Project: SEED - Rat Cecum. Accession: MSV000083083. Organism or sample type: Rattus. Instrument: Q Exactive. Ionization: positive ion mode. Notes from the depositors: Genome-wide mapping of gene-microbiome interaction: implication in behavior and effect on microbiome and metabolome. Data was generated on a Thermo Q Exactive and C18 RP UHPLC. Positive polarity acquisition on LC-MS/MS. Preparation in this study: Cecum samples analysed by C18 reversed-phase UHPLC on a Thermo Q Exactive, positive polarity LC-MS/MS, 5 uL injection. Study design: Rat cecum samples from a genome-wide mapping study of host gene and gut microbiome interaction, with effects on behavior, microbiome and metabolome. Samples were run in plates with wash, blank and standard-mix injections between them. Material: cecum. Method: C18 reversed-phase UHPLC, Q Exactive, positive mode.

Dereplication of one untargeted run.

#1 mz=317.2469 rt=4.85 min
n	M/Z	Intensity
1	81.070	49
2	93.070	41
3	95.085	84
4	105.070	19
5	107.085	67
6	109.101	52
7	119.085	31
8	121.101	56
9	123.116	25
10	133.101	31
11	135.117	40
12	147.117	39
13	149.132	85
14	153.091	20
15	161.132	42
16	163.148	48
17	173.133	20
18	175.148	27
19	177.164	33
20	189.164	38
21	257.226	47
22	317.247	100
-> Ion formula C21H33O2+; adduct and structure open.

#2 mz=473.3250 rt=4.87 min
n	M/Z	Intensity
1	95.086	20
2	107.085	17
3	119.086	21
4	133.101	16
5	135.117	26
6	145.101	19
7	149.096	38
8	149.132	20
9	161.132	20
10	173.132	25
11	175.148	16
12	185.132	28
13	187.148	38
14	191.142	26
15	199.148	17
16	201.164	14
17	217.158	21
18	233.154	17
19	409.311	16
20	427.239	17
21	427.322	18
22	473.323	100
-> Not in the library, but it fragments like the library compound (C=C(C)C1CCC2(C(=O)O)CCC3(C)C(CCC4C5(C)CCC(=O)C(C)(C)C5C(O)CC43C)C12) offset by +1.9793 = +O -CH2. Ion C29H45O5+, neutral C29H44O5. The formula is firmer than the structure.

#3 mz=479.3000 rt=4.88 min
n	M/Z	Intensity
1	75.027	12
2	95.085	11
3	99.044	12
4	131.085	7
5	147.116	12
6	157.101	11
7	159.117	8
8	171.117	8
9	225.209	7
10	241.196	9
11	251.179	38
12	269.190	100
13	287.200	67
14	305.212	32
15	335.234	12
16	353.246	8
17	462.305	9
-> Likely formula C27H42O7 ([M+H]+, ion C27H43O7+).

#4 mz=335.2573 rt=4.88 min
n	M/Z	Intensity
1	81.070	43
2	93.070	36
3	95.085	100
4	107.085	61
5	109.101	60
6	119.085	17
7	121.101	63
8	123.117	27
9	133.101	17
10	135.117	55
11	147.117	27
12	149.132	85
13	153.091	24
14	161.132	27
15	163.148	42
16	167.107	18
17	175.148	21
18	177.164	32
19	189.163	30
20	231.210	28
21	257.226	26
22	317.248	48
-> Ion formula C21H35O3+; adduct and structure open.

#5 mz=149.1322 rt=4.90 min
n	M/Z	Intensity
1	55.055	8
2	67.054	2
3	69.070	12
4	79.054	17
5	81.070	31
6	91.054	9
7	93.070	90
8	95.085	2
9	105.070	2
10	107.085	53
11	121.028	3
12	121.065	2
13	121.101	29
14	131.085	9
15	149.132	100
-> Ion formula C11H17+; adduct and structure open.

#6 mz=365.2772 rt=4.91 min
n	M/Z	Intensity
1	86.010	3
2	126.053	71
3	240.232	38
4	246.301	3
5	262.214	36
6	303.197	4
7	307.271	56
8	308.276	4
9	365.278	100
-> Lauramidopropyl betaine, CCCCCCCCCCCC(=O)NCCC[N+](C)(C)CC(=O)[O-] or a close isomer (C19H38N2O3, [M+Na]+).
Possible structures for C19H38N2O3 [M+Na]+ (probability): Lauramidopropyl betaine, CCCCCCCCCCCC(=O)NCCC[N+](C)(C)CC(=O)[O-]: 0.94; something else: 0.06

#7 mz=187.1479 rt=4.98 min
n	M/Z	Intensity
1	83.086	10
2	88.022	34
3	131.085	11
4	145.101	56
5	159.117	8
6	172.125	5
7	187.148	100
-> Ion formula C14H19+; adduct and structure open.

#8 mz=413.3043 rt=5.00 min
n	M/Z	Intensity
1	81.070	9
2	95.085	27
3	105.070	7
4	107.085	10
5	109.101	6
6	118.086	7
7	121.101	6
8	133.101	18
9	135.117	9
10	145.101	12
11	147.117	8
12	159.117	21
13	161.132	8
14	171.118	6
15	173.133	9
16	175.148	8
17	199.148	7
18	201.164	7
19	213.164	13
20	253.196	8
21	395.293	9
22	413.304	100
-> Ion formula C27H41O3+; adduct and structure open.

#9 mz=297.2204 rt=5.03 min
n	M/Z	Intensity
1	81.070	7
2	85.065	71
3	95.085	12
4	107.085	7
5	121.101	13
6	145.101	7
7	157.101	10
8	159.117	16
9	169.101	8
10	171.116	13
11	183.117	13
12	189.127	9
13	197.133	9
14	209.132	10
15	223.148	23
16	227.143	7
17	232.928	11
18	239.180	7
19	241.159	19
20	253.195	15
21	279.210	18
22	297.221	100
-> Ion formula C21H29O+; adduct and structure open. Class: Steroids and steroid derivatives.

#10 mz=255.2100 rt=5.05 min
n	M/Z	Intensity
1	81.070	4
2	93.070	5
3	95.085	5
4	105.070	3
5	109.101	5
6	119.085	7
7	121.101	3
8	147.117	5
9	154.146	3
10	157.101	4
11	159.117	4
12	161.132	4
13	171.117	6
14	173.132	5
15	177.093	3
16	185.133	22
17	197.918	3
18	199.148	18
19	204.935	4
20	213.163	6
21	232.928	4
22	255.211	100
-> Ion formula C19H27+; adduct and structure open.

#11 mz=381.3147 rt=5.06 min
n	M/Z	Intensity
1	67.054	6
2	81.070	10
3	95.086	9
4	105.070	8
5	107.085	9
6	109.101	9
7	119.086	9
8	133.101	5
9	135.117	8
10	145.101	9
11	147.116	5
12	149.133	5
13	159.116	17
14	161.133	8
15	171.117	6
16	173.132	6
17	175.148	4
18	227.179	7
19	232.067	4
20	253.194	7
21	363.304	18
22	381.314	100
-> Ion formula C27H41O+; adduct and structure open.

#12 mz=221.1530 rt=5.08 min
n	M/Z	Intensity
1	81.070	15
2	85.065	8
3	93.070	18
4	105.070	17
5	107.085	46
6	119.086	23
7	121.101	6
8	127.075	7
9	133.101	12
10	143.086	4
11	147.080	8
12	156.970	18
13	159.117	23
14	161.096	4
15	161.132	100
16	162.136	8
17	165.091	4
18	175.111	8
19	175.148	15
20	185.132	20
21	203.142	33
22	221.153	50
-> Ion formula C14H21O2+; adduct and structure open.
